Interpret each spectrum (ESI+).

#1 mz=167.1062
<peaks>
  67.0542:119 (C5H7+ (C5H8O2 lost))
  79.0540:579 (C6H7+ (C4H8O2 lost))
  81.0697:248 (C6H9+ (C4H6O2 lost))
  83.0489:66 (C5H7O+ (C5H8O lost))
  84.9594:391
  93.0696:445 (C7H9+ (C3H6O2 lost))
  95.0853:88 (C7H11+ (C3H4O2 lost))
  97.0645:185 (C6H9O+ (C4H6O lost))
  102.9700:106
  107.0852:269 (C8H11+ (C2H4O2 lost))
  111.0438:208 (C6H7O2+ (C4H8 lost))
  120.9804:61
  121.0647:71 (C8H9O+ (C2H6O lost))
  121.1008:1000
  122.1041:63
  123.0801:229 (C8H11O+ (C2H4O lost))
  123.1165:92 (C9H15+ (CO2 lost))
  125.0594:531 (C7H9O2+ (C3H6 lost))
  131.0852:69 (C10H11+ (2 H2O lost))
  149.0593:417
  149.0957:271 (C10H13O+ (H2O lost))
  167.1060:594 (C10H15O2+ precursor)
</peaks>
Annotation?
Ion formula C10H15O2+; adduct and structure open. (p = 1.00). Observed at 206 s.

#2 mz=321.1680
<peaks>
  67.0542:109 (C5H7+)
  95.0489:872 (C6H7O+)
  107.0853:102 (C8H11+)
  121.1008:108
  123.0437:175 (C7H7O2+ (C11H18O3 lost))
  141.0543:96 (C7H9O3+ (C11H16O2 lost))
  161.0956:91 (C11H13O+ (C7H12O4 lost))
  163.1113:244 (C11H15O+ (C7H10O4 lost))
  165.0542:91 (C9H9O3+ (C9H16O2 lost))
  181.1217:228 (C11H17O2+ (C7H8O3 lost))
  191.0697:500 (C11H11O3+ (C7H14O2 lost))
  191.1060:125 (C12H15O2+ (C6H10O3 lost))
  235.0956:132 (C13H15O4+ (C5H10O lost))
  257.0273:105
  257.1534:92 (C17H21O2+ (CH2O2 + H2O lost))
  267.1374:126 (C18H19O2+ (3 H2O lost))
  275.0389:124
  280.0447:193
  285.1479:245 (C18H21O3+ (2 H2O lost))
  303.1581:937 (C18H23O4+ (H2O lost))
  304.1614:110
  321.1674:1000 (C18H25O5+ precursor)
</peaks>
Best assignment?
Likely formula C18H24O5 ([M+H]+, ion C18H25O5+). (p = 0.89). Observed at 207 s.

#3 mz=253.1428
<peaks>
  117.0695:195 (C9H9+ (C5H12O4 lost))
  119.0852:138 (C9H11+ (C5H10O4 lost))
  133.1008:142 (C10H13+ (C4H8O4 lost))
  135.0801:142 (C9H11O+ (C5H10O3 lost))
  151.0386:109 (C8H7O3+ (C6H14O lost))
  151.0871:221
  157.1008:137 (C12H13+ (C2H8O4 lost))
  161.0956:198 (C11H13O+ (C3H8O3 lost))
  163.0749:532 (C10H11O2+ (C4H10O2 lost))
  171.1163:159 (C13H15+ (CH6O4 lost))
  175.1109:249 (C12H15O+ (C2H6O3 lost))
  189.1270:455 (C13H17O+ (CH2O2 + H2O lost))
  193.1222:195 (C12H17O2+ (C2H4O2 lost))
  203.1062:217 (C13H15O2+ (CH6O2 lost))
  207.1374:540 (C13H19O2+ (CH2O2 lost))
  217.0882:131
  217.1217:708 (C14H17O2+ (2 H2O lost))
  221.1165:246 (C13H17O3+ (CH4O lost))
  235.0955:127
  235.1319:1000 (C14H19O3+ (H2O lost))
  235.1665:154
  253.1424:282 (C14H21O4+ precursor)
</peaks>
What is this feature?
Likely formula C14H20O4 ([M+H]+, ion C14H21O4+). (p = 0.95). Observed at 207 s.

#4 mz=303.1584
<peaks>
  67.0542:173 (C5H7+)
  79.0541:76 (C6H7+)
  95.0489:1000 (C6H7O+)
  107.0853:112 (C8H11+ (C10H12O4 lost))
  113.0594:339 (C6H9O2+ (C12H14O2 lost))
  155.0335:51 (C7H7O4+ (C11H16 lost))
  165.0542:124 (C9H9O3+ (C9H14O lost))
  175.0750:60 (C11H11O2+ (C7H12O2 lost))
  191.0698:592 (C11H11O3+ (C7H12O lost))
  191.1060:112 (C12H15O2+ (C6H8O2 lost))
  203.0696:63 (C12H11O3+ (C6H12O lost))
  217.0854:50 (C13H13O3+ (C5H10O lost))
  231.0646:610 (C13H11O4+ (C5H12 lost))
  232.0680:64
  235.0958:141 (C13H15O4+ (C5H8 lost))
  257.0435:185
  258.0648:114
  261.0750:60
  272.0898:66
  275.0549:75
  285.1485:47 (C18H21O3+ (H2O lost))
  303.1586:296 (C18H23O4+ precursor)
</peaks>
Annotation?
Ion formula C18H23O4+; adduct and structure open. (p = 1.00). Observed at 207 s.

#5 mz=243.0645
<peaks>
  128.0617:17
  144.0564:13
  155.0485:15 (C11H7O+ (C3H4O3 lost))
  156.0564:17
  157.0644:11 (C11H9O+ (C3H2O3 lost))
  159.0800:45 (C11H11O+ (C3O3 lost))
  167.0487:14 (C12H7O+ (C2H4O3 lost))
  169.0643:13 (C12H9O+ (C2H2O3 lost))
  171.0799:21 (C12H11O+ (C2O3 lost))
  172.0513:13
  177.0541:11 (C10H9O3+ (C4H2O lost))
  183.0435:28 (C12H7O2+ (C2H4O2 lost))
  184.0514:69 (C12H8O2+•)
  187.0748:239 (C12H11O2+ (C2O2 lost))
  188.0781:14
  199.0748:63 (C13H11O2+ (CO2 lost))
  200.0464:25 (C12H8O3+•)
  215.0696:195 (C13H11O3+ (CO lost))
  216.0729:13
  228.0407:14
  233.0802:67
  243.0644:1000 (C14H11O4+ precursor)
</peaks>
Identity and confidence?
Ion formula C14H11O4+; adduct and structure open. (p = 1.00). Observed at 210 s.

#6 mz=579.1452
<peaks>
  257.0776:441 (C13H14NaO4+)
  258.0810:33
  265.0464:15
  283.0568:181 (C14H12NaO5+)
  284.0599:14
  301.0672:1000 (C14H14NaO6+)
  302.0706:74
</peaks>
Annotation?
Ion formula C28H28NaO12+; adduct and structure open. (p = 0.97). Observed at 210 s.

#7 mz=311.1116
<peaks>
  69.0334:26
  150.0909:59
  197.0593:17
  198.0670:22
  201.0904:60 (C13H13O2+ (C2H6O5 lost))
  203.1058:28
  211.0748:32
  213.0905:67 (C14H13O2+ (CH6O5 lost))
  215.0694:19
  229.0853:183 (C14H13O3+ (CH6O4 lost))
  230.0883:18
  231.1009:57 (C14H15O3+ (CH4O4 lost))
  239.0695:108 (C15H11O3+ (H8O4 lost))
  247.0595:15
  247.0958:27
  257.0801:1000 (C15H13O4+ (3 H2O lost))
  258.0836:95
  265.0699:25
  275.0907:402 (C15H15O5+ (2 H2O lost))
  276.0940:41
  293.1010:115 (C15H17O6+ (H2O lost))
  311.1110:26 (C15H19O7+ precursor)
</peaks>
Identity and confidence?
Likely formula C15H18O7 ([M+H]+, ion C15H19O7+). (p = 1.00). Observed at 211 s.

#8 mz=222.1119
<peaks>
  55.0544:352 (C4H7+ (C8H9NO3 lost))
  58.0653:63 (C3H8N+ (C9H8O3 lost))
  71.0490:24
  73.0646:297 (C4H9O+ (C8H7NO2 lost))
  83.0489:68 (C5H7O+ (C7H9NO2 lost))
  91.0539:21
  94.0649:40 (C6H8N+ (C6H8O3 lost))
  108.0441:31
  115.0751:1000 (C6H11O2+ (C6H5NO lost))
  116.0784:36
  119.0488:61 (C8H7O+ (C4H9NO2 lost))
  120.0805:214 (C8H10N+ (C4H6O3 lost))
  122.0597:338 (C7H8NO+ (C5H8O2 lost))
  134.0960:51 (C9H12N+ (C3H4O3 lost))
  148.0752:86 (C9H10NO+ (C3H6O2 lost))
  162.0909:220 (C10H12NO+ (C2H4O2 lost))
  178.1222:74 (C11H16NO+ (CO2 lost))
  194.0524:27
  194.1171:350 (C11H16NO2+ (CO lost))
  195.1203:23
  204.1007:25
  222.1117:267 (C12H16NO3+ precursor)
</peaks>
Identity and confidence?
Ion formula C12H16NO3+; adduct and structure open. (p = 0.99). Observed at 211 s.

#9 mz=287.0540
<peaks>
  68.9970:106 (C3HO2+)
  113.0594:39
  185.0591:29
  187.0749:37
  189.0541:25
  191.0697:136
  203.0334:29
  203.0697:33
  213.0540:1000 (C13H9O3+ (C2H2O3 lost))
  214.0574:79
  215.0696:53 (C13H11O3+ (C2O3 lost))
  217.0489:91 (C12H9O4+ (C3H2O2 lost))
  219.0645:655
  220.0679:47
  231.0645:65 (C13H11O4+ (C2O2 lost))
  241.0488:45 (C14H9O4+ (CH2O2 lost))
  243.0645:246 (C14H11O4+ (CO2 lost))
  245.0438:131 (C13H9O5+ (C2H2O lost))
  259.0593:150 (C14H11O5+ (CO lost))
  263.0545:28
  269.0437:275 (C15H9O5+ (H2O lost))
  287.0543:342 (C15H11O6+ precursor)
</peaks>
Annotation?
Ion formula C15H11O6+; adduct and structure open. (p = 1.00). Observed at 212 s.

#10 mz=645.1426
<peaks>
  191.0698:45 (C11H11O3+)
  213.0538:48 (C13H9O3+)
  215.0695:20
  217.0855:35
  219.0646:375 (C12H11O4+)
  220.0679:26
  233.0801:25
  235.0594:18
  243.0645:151 (C14H11O4+)
  245.0438:79 (C13H9O5+)
  259.0595:35
  261.0750:1000 (C14H13O5+)
  262.0783:72
  263.0543:298 (C13H11O6+)
  264.0576:20
  269.0437:148 (C15H9O5+)
  279.0858:13
  287.0541:57 (C15H11O6+)
  305.0645:764 (C15H13O7+)
  306.0679:63
  323.0752:159 (C15H15O8+)
  324.0788:15
</peaks>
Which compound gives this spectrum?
Ion formula C30H29O16+; adduct and structure open. (p = 0.94). Observed at 213 s.

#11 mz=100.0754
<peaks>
  53.0024:6
  53.0388:8
  55.0544:381 (C4H7+ (CH3NO lost))
  56.0578:10
  57.0700:361 (C4H9+ (HNCO lost))
  58.0288:15
  58.0734:8
  69.0334:12
  72.0806:28 (C4H10N+ (CO lost))
  82.0648:10
  83.0489:362 (C5H7O+ (NH3 lost))
  84.0522:9
  100.0754:1000 (C5H10NO+ precursor)
</peaks>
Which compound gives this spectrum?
Ion formula C5H10NO+; adduct and structure open. (p = 1.00). Observed at 213 s.

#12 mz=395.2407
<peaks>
  74.0963:854
  95.0489:366 (C6H7O+)
  95.0853:428 (C7H11+)
  109.1009:449 (C8H13+)
  123.0437:1000 (C7H7O2+)
  125.0958:316 (C8H13O+)
  133.1009:347 (C10H13+)
  145.1008:530 (C11H13+)
  173.0957:308 (C12H13O+)
  187.1476:354 (C14H19+)
  205.1580:361 (C14H21O+ (C8H14O5 lost))
  213.1267:295 (C15H17O+ (C7H18O5 lost))
  241.1217:969
  275.1247:644
  327.1943:432 (C21H27O3+ (CH8O3 lost))
  331.1892:356 (C20H27O4+ (C2H8O2 lost))
  341.1733:407
  341.2106:343 (C22H29O3+ (3 H2O lost))
  359.1451:615
  359.1843:344
  359.2214:326 (C22H31O4+ (2 H2O lost))
  377.2318:533 (C22H33O5+ (H2O lost))
</peaks>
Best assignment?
Likely formula C22H34O6 ([M+H]+, ion C22H35O6+). Likely class: Prenol lipids. (p = 0.92). Observed at 215 s.

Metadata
Source: Alternaria
MS platform: Q Exactive
Study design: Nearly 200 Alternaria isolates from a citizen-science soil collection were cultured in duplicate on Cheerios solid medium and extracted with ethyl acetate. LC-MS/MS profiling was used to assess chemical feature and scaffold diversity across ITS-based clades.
Extract: ethyl acetate
Method: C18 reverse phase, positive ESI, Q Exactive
Material: fungal culture extract
Time: 3 weeks
Project: Chemical and Genetic Fungal Diversity
